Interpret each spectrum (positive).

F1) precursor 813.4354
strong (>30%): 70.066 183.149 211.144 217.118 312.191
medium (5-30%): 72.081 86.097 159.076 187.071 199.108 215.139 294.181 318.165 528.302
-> Ion C36H61N8O13+, likely [M+H]+ of C36H60N8O13; structure open. Class: Polypeptides. Energy setting: 35.
Peaks: 318.165: C13H24N3O6+ | 294.181: C15H24N3O3+ | 217.118: C9H17N2O4+ | 215.139: C10H19N2O3+ | 211.144: C11H19N2O2+ | 199.108: C9H15N2O3+ | 187.071: C7H11N2O4+ | 183.149: C10H19N2O+ | 159.076: C6H11N2O3+ | 86.097: C5H12N+ | 72.081: C4H10N+ | 70.066: C4H8N+

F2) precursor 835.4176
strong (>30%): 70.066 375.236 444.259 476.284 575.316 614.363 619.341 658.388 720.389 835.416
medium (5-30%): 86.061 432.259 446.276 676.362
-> Ion C36H60N8NaO13+, likely [M+Na]+ of C36H60N8O13; structure open. Class: Polypeptides. This ion alone may not settle the call. Energy setting: 35.
Peaks: 835.416: precursor | 86.061: C4H8NO+ | 70.066: C4H8N+

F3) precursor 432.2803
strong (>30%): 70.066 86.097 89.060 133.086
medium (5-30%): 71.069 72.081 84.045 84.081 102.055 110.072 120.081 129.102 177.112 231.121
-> The ion is C18H42NO10+. Class: Organooxygen compounds. Energy setting: 35.
Peaks: 177.112: C8H17O4+ | 133.086: C6H13O3+ | 89.060: C4H9O2+

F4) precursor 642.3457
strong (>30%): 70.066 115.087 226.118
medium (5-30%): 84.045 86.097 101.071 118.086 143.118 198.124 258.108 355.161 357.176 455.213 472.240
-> Ion C28H48N7O10+, likely [M+H]+ of C28H47N7O10; structure open. Energy setting: 35.
Peaks: 472.240: C20H34N5O8+ (C8H14N2O2 lost) | 258.108: C10H16N3O5+ | 226.118: C10H16N3O3+ | 198.124: C9H16N3O2+ | 143.118: C7H15N2O+ | 118.086: C5H12NO2+ | 115.087: C5H11N2O+ | 101.071: C4H9N2O+ | 86.097: C5H12N+ | 84.045: C4H6NO+ | 70.066: C4H8N+

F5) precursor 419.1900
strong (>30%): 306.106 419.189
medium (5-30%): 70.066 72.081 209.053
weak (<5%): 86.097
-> Ion C18H28N4NaO6+, likely [M+Na]+ of C18H28N4O6; structure open. Class: Polypeptides. Energy setting: 35.
Peaks: 419.189: precursor | 306.106: C12H17N3NaO5+ (C6H11NO lost) | 209.053: C7H10N2NaO4+ | 86.097: C5H12N+ | 72.081: C4H10N+ | 70.066: C4H8N+
Candidates for C18H28N4O6 [M+Na]+, with the chance of each: 0.10 CCC(C)C(NC(=O)C1CCCN1C(=O)CNC(=O)C1CCC(=O)N1)C(=O)O (in silico) | 0.04 CC(C)CC(NC(=O)C1CCCN1C(=O)CNC(=O)C1CCC(=O)N1)C(=O)O (in silico) | 0.86 not listed
